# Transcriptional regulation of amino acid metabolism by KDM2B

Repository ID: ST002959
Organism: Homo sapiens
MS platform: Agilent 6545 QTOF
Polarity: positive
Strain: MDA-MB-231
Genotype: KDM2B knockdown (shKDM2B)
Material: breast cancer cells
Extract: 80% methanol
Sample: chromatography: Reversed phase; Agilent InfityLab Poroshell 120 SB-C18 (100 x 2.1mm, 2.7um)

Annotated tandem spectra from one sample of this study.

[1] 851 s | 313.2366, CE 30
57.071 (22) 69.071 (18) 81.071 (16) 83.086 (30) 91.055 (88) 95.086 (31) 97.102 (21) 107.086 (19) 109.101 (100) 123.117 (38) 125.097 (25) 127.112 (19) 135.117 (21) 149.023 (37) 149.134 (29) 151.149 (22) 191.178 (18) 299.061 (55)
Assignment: The ion is C18H33O4+. Estimated probability 1.00.
Peak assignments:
  57.071: C4H9+
  69.071: C5H9+
  81.071: C6H9+
  83.086: C6H11+
  91.055: C7H7+
  95.086: C7H11+
  97.102: C7H13+
  107.086: C8H11+
  109.101: C8H13+
  123.117: C9H15+
  125.097: C8H13O+
  127.112: C8H15O+
  135.117: C10H15+
  149.134: C11H17+
  151.149: C11H19+

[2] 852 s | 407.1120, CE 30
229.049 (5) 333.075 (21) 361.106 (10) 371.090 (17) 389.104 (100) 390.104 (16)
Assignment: Ion C23H19O7+, likely [M+H]+ of C23H18O7; structure open. Class: Benzene and substituted derivatives. Estimated probability 0.95.
Peak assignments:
  389.104: C23H17O6+ loss of H2O
Candidates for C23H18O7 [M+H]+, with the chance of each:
  O=C(O)CCC(=O)c1ccc(Oc2ccc(Oc3ccc(C(=O)O)cc3)cc2)cc1 (in silico) 0.19
  none of these 0.81

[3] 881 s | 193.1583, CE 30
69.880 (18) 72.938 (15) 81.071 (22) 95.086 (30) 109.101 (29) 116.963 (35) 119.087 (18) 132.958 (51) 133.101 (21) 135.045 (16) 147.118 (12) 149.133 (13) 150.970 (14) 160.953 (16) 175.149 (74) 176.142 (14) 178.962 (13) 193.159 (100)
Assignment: Ion C13H21O+, likely [M+H]+ of C13H20O; structure open. Estimated probability 0.97.
Peak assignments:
  81.071: C6H9+
  95.086: C7H11+ loss of C6H10O
  109.101: C8H13+ loss of C5H8O
  119.087: C9H11+ loss of C4H10O
  133.101: C10H13+ loss of C3H8O
  147.118: C11H15+ loss of C2H6O
  149.133: C11H17+ loss of C2H4O
  175.149: C13H19+ loss of H2O
  193.159: C13H21O+ (precursor)

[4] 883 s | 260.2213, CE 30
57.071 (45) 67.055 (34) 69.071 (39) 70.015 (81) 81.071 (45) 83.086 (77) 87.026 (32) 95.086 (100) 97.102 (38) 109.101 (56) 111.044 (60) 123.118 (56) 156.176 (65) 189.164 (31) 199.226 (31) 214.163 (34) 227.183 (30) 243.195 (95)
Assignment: The ion is C14H30NO3+. Estimated probability 1.00.
Peak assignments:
  57.071: C4H9+
  67.055: C5H7+
  69.071: C5H9+
  81.071: C6H9+
  83.086: C6H11+
  95.086: C7H11+
  97.102: C7H13+
  109.101: C8H13+
  111.044: C6H7O2+
  123.118: C9H15+
  156.176: C10H22N+
  189.164: C14H21+ loss of H9NO3

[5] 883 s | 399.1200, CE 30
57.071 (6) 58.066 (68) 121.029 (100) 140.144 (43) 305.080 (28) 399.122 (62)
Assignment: Unknown.

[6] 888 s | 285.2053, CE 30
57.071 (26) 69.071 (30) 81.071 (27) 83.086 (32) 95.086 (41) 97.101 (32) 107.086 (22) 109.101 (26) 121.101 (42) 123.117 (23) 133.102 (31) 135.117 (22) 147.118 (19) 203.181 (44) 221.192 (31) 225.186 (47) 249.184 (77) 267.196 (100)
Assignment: The ion is C16H29O4+. Estimated probability 1.00.
Peak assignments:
  57.071: C4H9+
  69.071: C5H9+
  81.071: C6H9+
  83.086: C6H11+
  95.086: C7H11+
  97.101: C7H13+
  107.086: C8H11+
  109.101: C8H13+
  121.101: C9H13+
  123.117: C9H15+
  133.102: C10H13+
  135.117: C10H15+
  147.118: C11H15+
  225.186: C14H25O2+ loss of C2H4O2
  267.196: C16H27O3+ loss of H2O

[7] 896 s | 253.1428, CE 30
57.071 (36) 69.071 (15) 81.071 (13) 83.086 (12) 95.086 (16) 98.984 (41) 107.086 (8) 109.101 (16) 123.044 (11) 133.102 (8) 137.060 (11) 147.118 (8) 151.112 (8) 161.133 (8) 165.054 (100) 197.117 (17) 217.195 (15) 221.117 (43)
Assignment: Ion C14H21O4+, likely [M+H]+ of C14H20O4; structure open. Estimated probability 0.94.
Peak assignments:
  57.071: C4H9+
  69.071: C5H9+
  81.071: C6H9+
  83.086: C6H11+
  95.086: C7H11+
  107.086: C8H11+
  109.101: C8H13+
  123.044: C7H7O2+
  133.102: C10H13+
  137.060: C8H9O2+
  147.118: C11H15+
  151.112: C10H15O+
  161.133: C12H17+ loss of C2H4O4
  165.054: C9H9O3+ loss of C5H12O
  197.117: C11H17O3+ loss of C3H4O
  221.117: C13H17O3+ loss of CH4O

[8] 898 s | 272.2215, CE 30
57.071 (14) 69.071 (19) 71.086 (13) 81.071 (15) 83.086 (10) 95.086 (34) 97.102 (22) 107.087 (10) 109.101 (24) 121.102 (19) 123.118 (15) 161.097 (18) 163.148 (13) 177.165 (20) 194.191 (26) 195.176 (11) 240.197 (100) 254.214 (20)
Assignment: The ion is C15H30NO3+. Estimated probability 1.00.
Peak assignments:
  57.071: C4H9+
  69.071: C5H9+
  71.086: C5H11+
  81.071: C6H9+
  83.086: C6H11+
  95.086: C7H11+
  97.102: C7H13+
  107.087: C8H11+
  109.101: C8H13+
  121.102: C9H13+
  123.118: C9H15+
  163.148: C12H19+
  177.165: C13H21+ loss of C2H9NO3
  194.191: C13H24N+ loss of C2H6O3
  240.197: C14H26NO2+ loss of CH4O

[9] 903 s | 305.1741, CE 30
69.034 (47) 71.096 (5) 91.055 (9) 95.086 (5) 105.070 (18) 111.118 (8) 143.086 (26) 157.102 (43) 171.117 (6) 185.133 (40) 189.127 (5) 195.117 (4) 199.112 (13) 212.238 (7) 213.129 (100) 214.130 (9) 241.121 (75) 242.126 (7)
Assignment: The ion is C18H25O4+. Estimated probability 0.99.
Peak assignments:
  69.034: C4H5O+
  91.055: C7H7+
  95.086: C7H11+
  105.070: C8H9+
  111.118: C8H15+
  143.086: C11H11+
  157.102: C12H13+
  171.117: C13H15+
  185.133: C14H17+
  195.117: C15H15+
  199.112: C14H15O+
  213.129: C15H17O+ loss of C3H8O3

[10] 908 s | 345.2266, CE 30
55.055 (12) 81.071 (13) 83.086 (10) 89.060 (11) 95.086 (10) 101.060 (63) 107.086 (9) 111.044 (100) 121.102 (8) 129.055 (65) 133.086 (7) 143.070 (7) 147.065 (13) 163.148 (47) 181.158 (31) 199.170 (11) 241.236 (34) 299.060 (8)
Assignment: Ion C18H33O6+, likely [M+H]+ of C18H32O6; structure open. Estimated probability 0.97.
Peak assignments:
  55.055: C4H7+
  81.071: C6H9+
  83.086: C6H11+
  89.060: C4H9O2+
  95.086: C7H11+
  101.060: C5H9O2+
  107.086: C8H11+
  111.044: C6H7O2+
  121.102: C9H13+
  129.055: C6H9O3+
  133.086: C6H13O3+
  143.070: C7H11O3+
  147.065: C6H11O4+
  163.148: C12H19+
  199.170: C12H23O2+
Candidates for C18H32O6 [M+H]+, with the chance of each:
  O=C(O)CCCCCCCCCCCOC(=O)CCCCC(=O)O (in silico) 0.13
  none of these 0.87

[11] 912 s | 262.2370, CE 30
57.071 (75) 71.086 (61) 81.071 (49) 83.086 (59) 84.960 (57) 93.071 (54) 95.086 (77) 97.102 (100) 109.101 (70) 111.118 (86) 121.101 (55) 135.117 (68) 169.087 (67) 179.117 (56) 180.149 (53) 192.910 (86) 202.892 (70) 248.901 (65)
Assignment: The ion is C14H32NO3+. Estimated probability 0.94.
Peak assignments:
  57.071: C4H9+
  71.086: C5H11+
  81.071: C6H9+
  83.086: C6H11+
  93.071: C7H9+
  95.086: C7H11+
  97.102: C7H13+
  109.101: C8H13+
  111.118: C8H15+
  121.101: C9H13+
  135.117: C10H15+
Candidates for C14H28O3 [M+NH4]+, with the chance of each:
  hydroxytetradecanoate, CCCCCCCCCCCC(O)CC(=O)O 0.12
  2-hydroxymyristate, CCCCCCCCCCCCC(O)C(=O)O 0.05
  CCCCCCCCC(O)CCCCC(=O)O 0.05
  none of these 0.78

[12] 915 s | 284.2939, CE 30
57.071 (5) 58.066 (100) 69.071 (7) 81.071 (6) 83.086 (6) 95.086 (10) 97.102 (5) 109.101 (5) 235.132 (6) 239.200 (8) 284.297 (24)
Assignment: The ion is C18H38NO+. This ion alone may not settle the call. Estimated probability 0.96.
Peak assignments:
  57.071: C4H9+
  69.071: C5H9+
  81.071: C6H9+
  83.086: C6H11+
  95.086: C7H11+
  97.102: C7H13+
  109.101: C8H13+
  284.297: C18H38NO+ (precursor)

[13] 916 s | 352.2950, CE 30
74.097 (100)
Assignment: Formula C20H37N3O2 ([M+H]+), rings plus double bonds: 4. No structure assigned.
Peak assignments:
  74.097: C4H12N+

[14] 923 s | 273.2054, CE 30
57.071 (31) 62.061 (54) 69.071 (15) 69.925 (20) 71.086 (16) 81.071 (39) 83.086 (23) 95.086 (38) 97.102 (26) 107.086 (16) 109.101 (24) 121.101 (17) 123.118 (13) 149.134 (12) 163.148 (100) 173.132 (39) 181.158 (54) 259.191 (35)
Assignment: Ion C15H29O4+, likely [M+H]+ of C15H28O4; structure open. Estimated probability 0.94.
Peak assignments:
  57.071: C4H9+
  69.071: C5H9+
  71.086: C5H11+
  81.071: C6H9+
  83.086: C6H11+
  95.086: C7H11+
  97.102: C7H13+
  107.086: C8H11+
  109.101: C8H13+
  121.101: C9H13+
  123.118: C9H15+
  149.134: C11H17+
  163.148: C12H19+
  173.132: C13H17+
  259.191: C14H27O4+ loss of CH2
Candidates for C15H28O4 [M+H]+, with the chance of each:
  Dimethyl brassylate, COC(=O)CCCCCCCCCCCC(=O)OC 0.15
  none of these 0.85

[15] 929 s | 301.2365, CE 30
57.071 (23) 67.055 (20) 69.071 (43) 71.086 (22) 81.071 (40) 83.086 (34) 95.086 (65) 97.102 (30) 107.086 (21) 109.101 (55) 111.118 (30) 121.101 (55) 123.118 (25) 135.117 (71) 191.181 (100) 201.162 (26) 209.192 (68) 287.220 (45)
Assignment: Ion C17H33O4+, likely [M+H]+ of C17H32O4; structure open. Estimated probability 0.98.
Peak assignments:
  57.071: C4H9+
  67.055: C5H7+
  69.071: C5H9+
  71.086: C5H11+
  81.071: C6H9+
  83.086: C6H11+
  95.086: C7H11+
  97.102: C7H13+
  107.086: C8H11+
  109.101: C8H13+
  111.118: C8H15+
  121.101: C9H13+
  123.118: C9H15+
  135.117: C10H15+
  191.181: C14H23+
  209.192: C14H25O+ loss of C3H8O3
Candidates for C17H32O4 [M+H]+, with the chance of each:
  Dimethyl Pentadecanedioate, COC(=O)CCCCCCCCCCCCCC(=O)OC 0.15
  none of these 0.85

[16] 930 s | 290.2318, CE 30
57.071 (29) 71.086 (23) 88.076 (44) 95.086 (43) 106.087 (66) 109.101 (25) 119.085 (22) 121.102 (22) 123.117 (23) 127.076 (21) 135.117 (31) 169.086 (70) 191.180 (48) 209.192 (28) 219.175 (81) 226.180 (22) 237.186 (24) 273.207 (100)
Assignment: The ion is C15H32NO4+. Estimated probability 0.99.
Peak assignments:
  57.071: C4H9+
  71.086: C5H11+
  95.086: C7H11+
  109.101: C8H13+
  119.085: C9H11+
  121.102: C9H13+
  123.117: C9H15+
  127.076: C7H11O2+
  135.117: C10H15+
  191.180: C14H23+ loss of CH9NO4
  219.175: C15H23O+ loss of H9NO3
  237.186: C15H25O2+ loss of 2 H2O + NH3
  273.207: C15H29O4+ loss of NH3

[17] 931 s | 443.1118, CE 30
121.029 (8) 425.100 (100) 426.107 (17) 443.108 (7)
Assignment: No annotation.

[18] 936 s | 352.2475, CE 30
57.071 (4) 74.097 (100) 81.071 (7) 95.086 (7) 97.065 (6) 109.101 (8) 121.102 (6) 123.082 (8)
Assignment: The ion is C20H34NO4+. Estimated probability 1.00.
Peak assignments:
  57.071: C4H9+
  74.097: C4H12N+
  81.071: C6H9+
  95.086: C7H11+
  97.065: C6H9O+
  109.101: C8H13+
  121.102: C9H13+
  123.082: C8H11O+

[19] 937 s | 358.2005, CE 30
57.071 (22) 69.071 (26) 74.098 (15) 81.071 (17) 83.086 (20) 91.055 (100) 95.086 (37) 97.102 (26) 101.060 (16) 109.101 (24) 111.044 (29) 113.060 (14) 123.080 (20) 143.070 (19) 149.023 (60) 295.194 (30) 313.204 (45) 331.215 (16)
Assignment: The ion is C21H28NO4+. Estimated probability 0.96.
Peak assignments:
  57.071: C4H9+
  69.071: C5H9+
  81.071: C6H9+
  83.086: C6H11+
  91.055: C7H7+
  95.086: C7H11+
  97.102: C7H13+
  101.060: C5H9O2+
  109.101: C8H13+
  111.044: C6H7O2+
  113.060: C6H9O2+
  123.080: C8H11O+
  143.070: C7H11O3+
  149.023: C8H5O3+
  295.194: C20H25NO+•
  313.204: C20H27NO2+•

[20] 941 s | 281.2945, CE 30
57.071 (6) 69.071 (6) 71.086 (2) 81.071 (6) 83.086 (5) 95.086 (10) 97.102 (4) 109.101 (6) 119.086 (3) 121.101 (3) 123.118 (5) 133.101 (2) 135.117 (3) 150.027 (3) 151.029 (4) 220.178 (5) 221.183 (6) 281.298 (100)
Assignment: The ion is C18H37N2+. Possibly formed in the source. Estimated probability 0.91.
Peak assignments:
  57.071: C4H9+
  69.071: C5H9+
  71.086: C5H11+
  81.071: C6H9+
  83.086: C6H11+
  95.086: C7H11+
  97.102: C7H13+
  109.101: C8H13+
  119.086: C9H11+
  121.101: C9H13+
  123.118: C9H15+
  133.101: C10H13+
  135.117: C10H15+
  281.298: C18H37N2+ (precursor)

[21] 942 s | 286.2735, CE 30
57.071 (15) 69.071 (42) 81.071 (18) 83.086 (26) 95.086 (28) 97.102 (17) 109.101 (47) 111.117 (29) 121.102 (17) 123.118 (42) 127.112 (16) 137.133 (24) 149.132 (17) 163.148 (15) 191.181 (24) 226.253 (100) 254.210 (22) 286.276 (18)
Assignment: The ion is C17H36NO2+. Estimated probability 0.99.
Peak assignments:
  57.071: C4H9+
  69.071: C5H9+
  81.071: C6H9+
  83.086: C6H11+
  95.086: C7H11+
  97.102: C7H13+
  109.101: C8H13+
  111.117: C8H15+
  121.102: C9H13+
  123.118: C9H15+
  127.112: C8H15O+
  137.133: C10H17+
  191.181: C14H23+ loss of C3H13NO2
  226.253: C15H32N+ loss of C2H4O2
  286.276: C17H36NO2+ (precursor)

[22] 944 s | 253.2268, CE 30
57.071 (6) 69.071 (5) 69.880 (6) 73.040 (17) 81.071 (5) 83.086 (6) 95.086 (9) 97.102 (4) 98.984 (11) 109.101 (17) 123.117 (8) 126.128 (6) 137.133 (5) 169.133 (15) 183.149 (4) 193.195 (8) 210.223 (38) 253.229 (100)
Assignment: The ion is C15H29N2O+. This ion alone may not settle the call. Estimated probability 0.91.
Peak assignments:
  57.071: C4H9+
  69.071: C5H9+
  73.040: C2H5N2O+
  81.071: C6H9+
  83.086: C6H11+
  95.086: C7H11+
  97.102: C7H13+
  109.101: C8H13+
  123.117: C9H15+
  126.128: C8H16N+
  137.133: C10H17+
  210.223: C14H28N+ loss of HNCO
  253.229: C15H29N2O+ (precursor)

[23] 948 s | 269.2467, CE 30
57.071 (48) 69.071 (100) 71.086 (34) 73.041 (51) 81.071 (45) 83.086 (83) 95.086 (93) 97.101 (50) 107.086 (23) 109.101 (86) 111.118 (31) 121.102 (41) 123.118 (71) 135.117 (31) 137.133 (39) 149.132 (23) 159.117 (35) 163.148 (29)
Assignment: The ion is C17H33O2+. Estimated probability 1.00.
Peak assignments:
  57.071: C4H9+
  69.071: C5H9+
  71.086: C5H11+
  81.071: C6H9+
  83.086: C6H11+
  95.086: C7H11+
  97.101: C7H13+
  107.086: C8H11+
  109.101: C8H13+
  111.118: C8H15+
  121.102: C9H13+
  123.118: C9H15+
  135.117: C10H15+
  137.133: C10H17+

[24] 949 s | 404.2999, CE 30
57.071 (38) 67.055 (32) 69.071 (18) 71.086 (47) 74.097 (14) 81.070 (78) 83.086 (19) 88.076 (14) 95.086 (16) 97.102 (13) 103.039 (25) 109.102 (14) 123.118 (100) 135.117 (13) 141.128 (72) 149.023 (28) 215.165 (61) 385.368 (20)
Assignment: Ion C21H42NO6+, likely [M+NH4]+ of C21H38O6; structure open. Estimated probability 0.95.
Peak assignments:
  57.071: C4H9+
  67.055: C5H7+
  69.071: C5H9+
  71.086: C5H11+
  81.070: C6H9+
  83.086: C6H11+
  95.086: C7H11+
  97.102: C7H13+
  103.039: C4H7O3+
  109.102: C8H13+
  123.118: C9H15+
  135.117: C10H15+
  141.128: C9H17O+
  149.023: C8H5O3+
  215.165: C12H23O3+

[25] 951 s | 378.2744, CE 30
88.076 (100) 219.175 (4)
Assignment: Formula only (level 4): C21H35N3O3, [M+H]+.
Peak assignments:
  88.076: C4H10NO+
  219.175: C15H23O+

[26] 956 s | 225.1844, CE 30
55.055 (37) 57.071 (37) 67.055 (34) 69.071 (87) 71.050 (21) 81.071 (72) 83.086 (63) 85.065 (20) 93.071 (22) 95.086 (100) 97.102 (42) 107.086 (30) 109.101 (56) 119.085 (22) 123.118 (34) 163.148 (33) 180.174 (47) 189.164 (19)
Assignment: The ion is C14H25O2+. Estimated probability 1.00.
Peak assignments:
  55.055: C4H7+
  57.071: C4H9+
  67.055: C5H7+
  69.071: C5H9+
  71.050: C4H7O+
  81.071: C6H9+
  83.086: C6H11+
  85.065: C5H9O+
  93.071: C7H9+
  95.086: C7H11+
  97.102: C7H13+
  107.086: C8H11+
  109.101: C8H13+
  119.085: C9H11+
  123.118: C9H15+
  163.148: C12H19+ loss of C2H6O2
  189.164: C14H21+ loss of 2 H2O

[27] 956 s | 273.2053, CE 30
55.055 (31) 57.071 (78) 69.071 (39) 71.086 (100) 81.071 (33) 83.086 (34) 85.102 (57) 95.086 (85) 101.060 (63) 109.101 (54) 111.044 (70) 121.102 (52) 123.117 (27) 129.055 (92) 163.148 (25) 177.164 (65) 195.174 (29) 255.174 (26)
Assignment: Ion C15H29O4+, likely [M+H]+ of C15H28O4; structure open. Estimated probability 0.99.
Peak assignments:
  55.055: C4H7+
  57.071: C4H9+
  69.071: C5H9+
  71.086: C5H11+
  81.071: C6H9+
  83.086: C6H11+
  85.102: C6H13+
  95.086: C7H11+
  101.060: C5H9O2+
  109.101: C8H13+
  111.044: C6H7O2+
  121.102: C9H13+
  123.117: C9H15+
  129.055: C6H9O3+
  163.148: C12H19+
  177.164: C13H21+ loss of C2H8O4

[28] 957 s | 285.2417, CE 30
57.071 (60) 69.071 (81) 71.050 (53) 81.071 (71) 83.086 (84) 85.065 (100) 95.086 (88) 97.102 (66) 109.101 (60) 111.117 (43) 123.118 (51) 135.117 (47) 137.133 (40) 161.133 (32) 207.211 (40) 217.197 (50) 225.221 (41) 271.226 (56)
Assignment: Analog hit: Methyl 12-hydroxyoctadecanoate | CCCCCCC(O)CCCCCCCCCCC(=O)OC | [M+H]+ | delta -30.0470 | -C2H6. Ion C17H33O3+, neutral C17H32O3. Treat the relationship as a lead only.
Peak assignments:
  57.071: C4H9+
  69.071: C5H9+
  71.050: C4H7O+
  81.071: C6H9+
  83.086: C6H11+
  85.065: C5H9O+
  95.086: C7H11+
  97.102: C7H13+
  109.101: C8H13+
  111.117: C8H15+
  123.118: C9H15+
  135.117: C10H15+
  137.133: C10H17+

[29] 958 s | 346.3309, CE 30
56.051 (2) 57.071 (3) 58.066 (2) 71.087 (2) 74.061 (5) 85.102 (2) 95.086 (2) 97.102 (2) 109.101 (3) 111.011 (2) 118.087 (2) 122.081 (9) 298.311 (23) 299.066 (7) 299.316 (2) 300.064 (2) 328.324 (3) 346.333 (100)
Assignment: The ion is C20H44NO3+. Estimated probability 0.99.
Peak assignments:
  56.051: C3H6N+
  57.071: C4H9+
  58.066: C3H8N+
  71.087: C5H11+
  74.061: C3H8NO+
  85.102: C6H13+
  95.086: C7H11+
  97.102: C7H13+
  109.101: C8H13+
  118.087: C5H12NO2+
  122.081: C4H12NO3+
  298.311: C19H40NO+ loss of CH4O2
  346.333: C20H44NO3+ (precursor)
Candidates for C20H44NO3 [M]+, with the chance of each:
  CCCCCCCCCCCCCCCC[N+](O)(CCO)CCO (in silico) 0.10
  none of these 0.90
